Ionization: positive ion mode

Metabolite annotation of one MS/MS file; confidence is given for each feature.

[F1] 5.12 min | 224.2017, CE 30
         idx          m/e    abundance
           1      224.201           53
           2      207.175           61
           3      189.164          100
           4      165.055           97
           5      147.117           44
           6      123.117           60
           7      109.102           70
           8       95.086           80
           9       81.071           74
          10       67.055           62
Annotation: Composition C14H26NO+; not identified further. Estimated probability 0.98.
Assigned peaks: 67.055 C5H7+ | 81.071 C6H9+ | 95.086 C7H11+ | 109.102 C8H13+ | 123.117 C9H15+ | 147.117 C11H15+ (C3H11NO lost) | 189.164 C14H21+ (H2O + NH3 lost) | 207.175 C14H23O+ (NH3 lost) | 224.201 precursor

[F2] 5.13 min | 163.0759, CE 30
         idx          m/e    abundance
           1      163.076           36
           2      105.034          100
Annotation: Composition C10H11O2+; not identified further. Possibly formed in the source. Estimated probability 0.98.
Assigned peaks: 105.034 C7H5O+ (C3H6O lost) | 163.076 precursor

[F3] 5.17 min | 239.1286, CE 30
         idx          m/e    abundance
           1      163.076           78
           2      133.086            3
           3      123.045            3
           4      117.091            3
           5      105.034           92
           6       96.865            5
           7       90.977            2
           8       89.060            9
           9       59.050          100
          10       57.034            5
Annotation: C13H19O4+; most likely C13H18O4 as [M+H]+. No structure assigned. Estimated probability 0.96.
Possible structures for C13H18O4 [M+H]+ (probability): 2-[2-(2-methoxyethoxy)ethoxy]-1-phenylethanone, COCCOCCOCC(=O)c1ccccc1: 0.14 | 1-(2-hydroxypropoxy)propan-2-yl benzoate, CC(O)COCC(C)OC(=O)c1ccccc1: 0.09 | something else: 0.77
Assigned peaks: 57.034 C3H5O+ | 59.050 C3H7O+ | 89.060 C4H9O2+ | 105.034 C7H5O+ | 163.076 C10H11O2+ (C3H8O2 lost)

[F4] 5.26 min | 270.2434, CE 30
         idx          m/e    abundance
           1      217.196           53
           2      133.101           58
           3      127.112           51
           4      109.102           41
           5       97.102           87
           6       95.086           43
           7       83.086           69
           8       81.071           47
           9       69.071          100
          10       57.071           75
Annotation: Composition C16H32NO2+; not identified further. Estimated probability 0.99.
Assigned peaks: 57.071 C4H9+ | 69.071 C5H9+ | 81.071 C6H9+ | 83.086 C6H11+ | 95.086 C7H11+ | 97.102 C7H13+ | 109.102 C8H13+ | 127.112 C8H15O+ | 133.101 C10H13+ | 217.196 C16H25+ (2 H2O + NH3 lost)

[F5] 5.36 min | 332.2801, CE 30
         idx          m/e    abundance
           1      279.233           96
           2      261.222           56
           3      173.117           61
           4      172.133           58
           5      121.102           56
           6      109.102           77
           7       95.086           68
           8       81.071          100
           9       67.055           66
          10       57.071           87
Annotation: Composition C18H38NO4+; not identified further. Estimated probability 1.00.
Assigned peaks: 57.071 C4H9+ | 67.055 C5H7+ | 81.071 C6H9+ | 95.086 C7H11+ | 109.102 C8H13+ | 121.102 C9H13+ | 172.133 C9H18NO2+ | 173.117 C9H17O3+ | 261.222 C18H29O+ (H9NO3 lost) | 279.233 C18H31O2+ (2 H2O + NH3 lost)

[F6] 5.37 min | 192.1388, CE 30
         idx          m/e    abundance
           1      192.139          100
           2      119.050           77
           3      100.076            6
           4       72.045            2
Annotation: Composition C12H18NO+; not identified further. Class: Benzene and substituted derivatives. Estimated probability 1.00.
Assigned peaks: 100.076 C5H10NO+ (C7H8 lost) | 119.050 C8H7O+ (C4H11N lost) | 192.139 precursor

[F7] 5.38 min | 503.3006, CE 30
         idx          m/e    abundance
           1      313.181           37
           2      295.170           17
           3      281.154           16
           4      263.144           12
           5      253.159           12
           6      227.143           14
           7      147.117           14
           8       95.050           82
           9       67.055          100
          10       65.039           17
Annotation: Tentative composition C29H43O7+. Estimated probability 0.87.
Assigned peaks: 65.039 C5H5+ | 67.055 C5H7+ | 95.050 C6H7O+ | 147.117 C11H15+ | 227.143 C16H19O+ | 263.144 C19H19O+ | 281.154 C19H21O2+ | 295.170 C20H23O2+ | 313.181 C20H25O3+

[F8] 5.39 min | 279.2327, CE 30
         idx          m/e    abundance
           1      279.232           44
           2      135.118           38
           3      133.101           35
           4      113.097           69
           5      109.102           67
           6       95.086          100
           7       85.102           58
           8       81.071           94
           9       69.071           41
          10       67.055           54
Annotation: Composition C18H31O2+; not identified further. Estimated probability 1.00.
Assigned peaks: 67.055 C5H7+ | 69.071 C5H9+ | 81.071 C6H9+ | 85.102 C6H13+ | 95.086 C7H11+ | 109.102 C8H13+ | 113.097 C7H13O+ | 133.101 C10H13+ | 135.118 C10H15+ | 279.232 precursor

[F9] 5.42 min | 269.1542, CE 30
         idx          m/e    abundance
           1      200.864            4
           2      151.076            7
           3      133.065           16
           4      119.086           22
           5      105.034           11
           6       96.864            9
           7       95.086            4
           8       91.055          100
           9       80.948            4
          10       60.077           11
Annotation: C18H21O2+; most likely C18H20O2 as [M+H]+. No structure assigned. Estimated probability 0.92.
Possible structures for C18H20O2 [M+H]+ (probability): 1-phenyl-3-(3-phenylpropoxy)propan-1-one, O=C(CCOCCCc1ccccc1)c1ccccc1: 0.12 | something else: 0.88
Assigned peaks: 91.055 C7H7+ | 105.034 C7H5O+ | 119.086 C9H11+ | 133.065 C9H9O+ | 151.076 C9H11O2+

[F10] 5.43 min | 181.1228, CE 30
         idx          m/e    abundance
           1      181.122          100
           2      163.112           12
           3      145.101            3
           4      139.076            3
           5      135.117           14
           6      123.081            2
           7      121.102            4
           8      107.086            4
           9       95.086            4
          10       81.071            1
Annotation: C11H16O2, seen as [M+H]+. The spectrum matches Dihydroactinidiolide, CC1(C)CCCC2(C)OC(=O)C=C12 (MSI level 2).
Assigned peaks: 81.071 C6H9+ | 95.086 C7H11+ (C4H6O2 lost) | 107.086 C8H11+ (C3H6O2 lost) | 121.102 C9H13+ (C2H4O2 lost) | 123.081 C8H11O+ (C3H6O lost) | 135.117 C10H15+ (CH2O2 lost) | 139.076 C8H11O2+ (C3H6 lost) | 145.101 C11H13+ (2 H2O lost) | 163.112 C11H15O+ (H2O lost) | 181.122 precursor

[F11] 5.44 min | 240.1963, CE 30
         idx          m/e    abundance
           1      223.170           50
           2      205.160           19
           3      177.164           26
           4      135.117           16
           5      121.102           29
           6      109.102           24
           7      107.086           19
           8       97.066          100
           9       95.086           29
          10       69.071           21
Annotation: Composition C14H26NO2+; not identified further. Estimated probability 1.00.
Assigned peaks: 69.071 C5H9+ | 95.086 C7H11+ | 97.066 C6H9O+ | 107.086 C8H11+ | 109.102 C8H13+ | 121.102 C9H13+ | 135.117 C10H15+ | 177.164 C13H21+ (CH5NO2 lost) | 205.160 C14H21O+ (H2O + NH3 lost) | 223.170 C14H23O2+ (NH3 lost)

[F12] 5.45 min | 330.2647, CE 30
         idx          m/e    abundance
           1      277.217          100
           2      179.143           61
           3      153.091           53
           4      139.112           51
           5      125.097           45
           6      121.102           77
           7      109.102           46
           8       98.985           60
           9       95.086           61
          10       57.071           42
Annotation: Composition C18H36NO4+; not identified further. Estimated probability 1.00.
Assigned peaks: 57.071 C4H9+ | 95.086 C7H11+ | 109.102 C8H13+ | 121.102 C9H13+ | 125.097 C8H13O+ | 139.112 C9H15O+ | 153.091 C9H13O2+ | 179.143 C12H19O+ | 277.217 C18H29O2+ (2 H2O + NH3 lost)

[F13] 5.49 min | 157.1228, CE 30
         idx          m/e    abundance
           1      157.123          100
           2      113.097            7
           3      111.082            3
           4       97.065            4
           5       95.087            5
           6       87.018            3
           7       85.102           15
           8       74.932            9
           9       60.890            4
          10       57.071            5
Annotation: Composition C9H17O2+; not identified further. Estimated probability 0.95.
Assigned peaks: 57.071 C4H9+ | 85.102 C6H13+ (C3H4O2 lost) | 95.087 C7H11+ (C2H6O2 lost) | 97.065 C6H9O+ (C3H8O lost) | 111.082 C7H11O+ (C2H6O lost) | 113.097 C7H13O+ (C2H4O lost) | 157.123 precursor

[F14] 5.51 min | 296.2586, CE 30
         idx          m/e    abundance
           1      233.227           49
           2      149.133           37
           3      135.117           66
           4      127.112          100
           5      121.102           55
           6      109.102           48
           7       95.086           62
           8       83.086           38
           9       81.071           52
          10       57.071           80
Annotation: Composition C18H34NO2+; not identified further. Estimated probability 1.00.
Assigned peaks: 57.071 C4H9+ | 81.071 C6H9+ | 83.086 C6H11+ | 95.086 C7H11+ | 109.102 C8H13+ | 121.102 C9H13+ | 127.112 C8H15O+ | 135.117 C10H15+ | 149.133 C11H17+ | 233.227 C17H29+ (CH5NO2 lost)

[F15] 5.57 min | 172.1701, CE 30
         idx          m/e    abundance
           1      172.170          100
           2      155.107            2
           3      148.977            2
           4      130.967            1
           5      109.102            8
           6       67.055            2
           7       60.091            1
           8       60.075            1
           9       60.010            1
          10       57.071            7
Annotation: C10H22NO+; most likely C10H21NO as [M+H]+. No structure assigned. Estimated probability 0.91.
Possible structures for C10H21NO [M+H]+ (probability): WS-23, CNC(=O)C(C)(C(C)C)C(C)C: 0.28 | something else: 0.72
Assigned peaks: 57.071 C4H9+ | 67.055 C5H7+ | 109.102 C8H13+ (C2H9NO lost) | 172.170 precursor

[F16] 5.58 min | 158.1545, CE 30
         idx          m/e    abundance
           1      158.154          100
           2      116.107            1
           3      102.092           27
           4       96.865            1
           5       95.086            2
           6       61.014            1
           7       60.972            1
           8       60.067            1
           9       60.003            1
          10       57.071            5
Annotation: C9H20NO+; most likely C9H19NO as [M+H]+. No structure assigned. Estimated probability 0.95.
Assigned peaks: 57.071 C4H9+ | 95.086 C7H11+ (C2H9NO lost) | 102.092 C5H12NO+ (C4H8 lost) | 158.154 precursor

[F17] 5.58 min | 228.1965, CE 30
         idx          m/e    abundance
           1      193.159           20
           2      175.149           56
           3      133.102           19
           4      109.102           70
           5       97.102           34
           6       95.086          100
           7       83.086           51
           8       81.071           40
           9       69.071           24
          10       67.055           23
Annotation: Composition C13H26NO2+; not identified further. Class: Fatty Acyls. Estimated probability 1.00.
Assigned peaks: 67.055 C5H7+ | 69.071 C5H9+ | 81.071 C6H9+ | 83.086 C6H11+ | 95.086 C7H11+ | 97.102 C7H13+ | 109.102 C8H13+ | 133.102 C10H13+ (C3H13NO2 lost) | 175.149 C13H19+ (2 H2O + NH3 lost) | 193.159 C13H21O+ (H2O + NH3 lost)

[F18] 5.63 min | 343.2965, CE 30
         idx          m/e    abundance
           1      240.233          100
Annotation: Composition C19H39N2O3+; not identified further. Estimated probability 1.00.
Assigned peaks: 240.233 C15H30NO+

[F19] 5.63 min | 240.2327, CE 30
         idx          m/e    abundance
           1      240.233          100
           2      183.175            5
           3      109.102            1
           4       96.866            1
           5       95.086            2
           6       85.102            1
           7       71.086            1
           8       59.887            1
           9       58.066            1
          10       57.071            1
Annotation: Composition C15H30NO+; not identified further. Estimated probability 1.00.
Possible structures (probability): Lauric isopropanolamide, CCCCCCCCCCCC(=O)NCC(C)O as [M+H-H2O]+: 0.15 | N-cyclopropyldodecanamide, CCCCCCCCCCCC(=O)NC1CC1 as [M+H]+: 0.04 | N-(3-hydroxypropyl)dodecanamide, CCCCCCCCCCCC(=O)NCCCO as [M+H-H2O]+: 0.04 | something else: 0.77
Assigned peaks: 57.071 C4H9+ | 58.066 C3H8N+ | 71.086 C5H11+ | 85.102 C6H13+ | 95.086 C7H11+ | 109.102 C8H13+ | 183.175 C12H23O+ (C3H7N lost) | 240.233 precursor

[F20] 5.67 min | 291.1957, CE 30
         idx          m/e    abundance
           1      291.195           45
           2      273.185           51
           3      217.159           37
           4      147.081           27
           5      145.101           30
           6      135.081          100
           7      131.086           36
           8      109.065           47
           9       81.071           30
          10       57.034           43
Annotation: Composition C18H27O3+; not identified further. Estimated probability 1.00.
Assigned peaks: 57.034 C3H5O+ | 81.071 C6H9+ | 109.065 C7H9O+ | 131.086 C10H11+ | 135.081 C9H11O+ | 145.101 C11H13+ | 147.081 C10H11O+ | 217.159 C15H21O+ (C3H6O2 lost) | 291.195 precursor

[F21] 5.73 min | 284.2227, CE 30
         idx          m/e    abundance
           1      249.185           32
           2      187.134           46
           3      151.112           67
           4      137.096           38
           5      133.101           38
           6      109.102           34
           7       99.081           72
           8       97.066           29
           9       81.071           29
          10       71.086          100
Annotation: Composition C16H30NO3+; not identified further. Estimated probability 0.98.
Assigned peaks: 71.086 C5H11+ | 81.071 C6H9+ | 97.066 C6H9O+ | 99.081 C6H11O+ | 109.102 C8H13+ | 133.101 C10H13+ | 137.096 C9H13O+ | 151.112 C10H15O+ | 187.134 C10H19O3+ (C6H11N lost) | 249.185 C16H25O2+ (H2O + NH3 lost)

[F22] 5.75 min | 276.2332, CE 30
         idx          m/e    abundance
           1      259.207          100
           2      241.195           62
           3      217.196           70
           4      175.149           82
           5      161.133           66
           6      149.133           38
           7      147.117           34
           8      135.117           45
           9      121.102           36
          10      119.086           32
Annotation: Composition C18H30NO+; not identified further. Estimated probability 0.98.
Assigned peaks: 119.086 C9H11+ | 121.102 C9H13+ | 135.117 C10H15+ | 147.117 C11H15+ | 149.133 C11H17+ | 161.133 C12H17+ | 175.149 C13H19+ | 217.196 C16H25+ (C2H5NO lost) | 241.195 C18H25+ (H2O + NH3 lost) | 259.207 C18H27O+ (NH3 lost)

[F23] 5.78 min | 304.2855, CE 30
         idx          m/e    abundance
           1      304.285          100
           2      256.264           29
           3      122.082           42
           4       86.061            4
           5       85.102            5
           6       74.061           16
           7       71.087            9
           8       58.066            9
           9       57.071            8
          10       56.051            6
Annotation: Composition C17H38NO3+; not identified further. Class: Organonitrogen compounds. Estimated probability 0.98.
Assigned peaks: 56.051 C3H6N+ | 57.071 C4H9+ | 58.066 C3H8N+ | 71.087 C5H11+ | 74.061 C3H8NO+ | 85.102 C6H13+ | 86.061 C4H8NO+ | 122.082 C4H12NO3+ | 256.264 C16H34NO+ (CH4O2 lost) | 304.285 precursor

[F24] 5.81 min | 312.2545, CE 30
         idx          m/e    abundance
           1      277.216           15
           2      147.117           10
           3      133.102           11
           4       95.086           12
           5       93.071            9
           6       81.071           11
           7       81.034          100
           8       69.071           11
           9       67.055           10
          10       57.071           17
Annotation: C18H34NO3+; most likely C18H30O3 as [M+NH4]+. No structure assigned. Estimated probability 0.95.
Assigned peaks: 57.071 C4H9+ | 67.055 C5H7+ | 69.071 C5H9+ | 81.034 C5H5O+ | 81.071 C6H9+ | 93.071 C7H9+ | 95.086 C7H11+ | 133.102 C10H13+ | 147.117 C11H15+

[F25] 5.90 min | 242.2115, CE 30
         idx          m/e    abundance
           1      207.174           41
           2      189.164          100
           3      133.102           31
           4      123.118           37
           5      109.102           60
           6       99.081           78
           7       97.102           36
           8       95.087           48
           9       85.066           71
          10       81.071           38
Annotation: Composition C14H28NO2+; not identified further. Estimated probability 0.90.
Assigned peaks: 81.071 C6H9+ | 85.066 C5H9O+ | 95.087 C7H11+ | 97.102 C7H13+ | 99.081 C6H11O+ | 109.102 C8H13+ | 123.118 C9H15+ | 133.102 C10H13+ | 189.164 C14H21+ (2 H2O + NH3 lost)

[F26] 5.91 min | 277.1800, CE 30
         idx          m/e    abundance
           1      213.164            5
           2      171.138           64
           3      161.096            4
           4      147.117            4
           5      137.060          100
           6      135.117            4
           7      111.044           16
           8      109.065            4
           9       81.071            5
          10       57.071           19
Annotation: Composition C17H25O3+; not identified further. Estimated probability 0.99.
Assigned peaks: 57.071 C4H9+ | 81.071 C6H9+ | 111.044 C6H7O2+ | 135.117 C10H15+ | 137.060 C8H9O2+ | 147.117 C11H15+ | 171.138 C10H19O2+

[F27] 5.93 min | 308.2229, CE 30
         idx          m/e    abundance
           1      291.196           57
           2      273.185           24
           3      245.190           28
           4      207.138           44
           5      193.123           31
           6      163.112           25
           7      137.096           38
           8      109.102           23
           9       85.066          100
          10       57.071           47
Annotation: Composition C18H30NO3+; not identified further. Estimated probability 0.98.
Assigned peaks: 57.071 C4H9+ | 85.066 C5H9O+ | 109.102 C8H13+ | 137.096 C9H13O+ | 163.112 C11H15O+ | 193.123 C12H17O2+ | 207.138 C13H19O2+

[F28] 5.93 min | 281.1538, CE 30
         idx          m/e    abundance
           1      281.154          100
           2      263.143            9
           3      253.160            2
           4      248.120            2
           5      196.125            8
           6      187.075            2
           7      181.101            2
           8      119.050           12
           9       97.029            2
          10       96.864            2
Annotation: Composition C19H21O2+; not identified further. Estimated probability 0.92.
Assigned peaks: 97.029 C5H5O2+ | 119.050 C8H7O+ | 181.101 C14H13+ | 187.075 C12H11O2+ (C7H10 lost) | 196.125 C15H16+• | 248.120 C18H16O+• | 253.160 C18H21O+ (CO lost) | 281.154 precursor

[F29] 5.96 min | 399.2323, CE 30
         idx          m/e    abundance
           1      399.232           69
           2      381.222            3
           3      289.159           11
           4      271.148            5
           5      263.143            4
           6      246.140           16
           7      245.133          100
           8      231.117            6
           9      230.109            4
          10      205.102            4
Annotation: Formula C20H34N2O4S ([M+H]+), rings plus double bonds: 5. No structure assigned.
Assigned peaks: 231.117 C10H19N2O2S+ | 245.133 C11H21N2O2S+ | 271.148 C13H23N2O2S+ | 289.159 C13H25N2O3S+ | 399.232 precursor

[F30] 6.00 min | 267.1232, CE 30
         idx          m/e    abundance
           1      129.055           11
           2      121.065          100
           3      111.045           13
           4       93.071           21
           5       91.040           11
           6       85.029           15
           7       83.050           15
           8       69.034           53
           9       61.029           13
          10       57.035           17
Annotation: Composition C14H19O5+; not identified further. Estimated probability 1.00.
Possible structures for C14H20O6 [M+H-H2O]+ (probability): Cc1ccc(C2OC(CO)C(O)C(C(O)CO)O2)cc1: 0.06 | Cc1ccc(C2OCC(O)C(C(O)C(O)CO)O2)cc1: 0.06 | something else: 0.88
Assigned peaks: 57.035 C3H5O+ | 61.029 C2H5O2+ | 69.034 C4H5O+ | 83.050 C5H7O+ | 85.029 C4H5O2+ | 91.040 C3H7O3+ | 93.071 C7H9+ | 111.045 C6H7O2+ | 121.065 C8H9O+ | 129.055 C6H9O3+
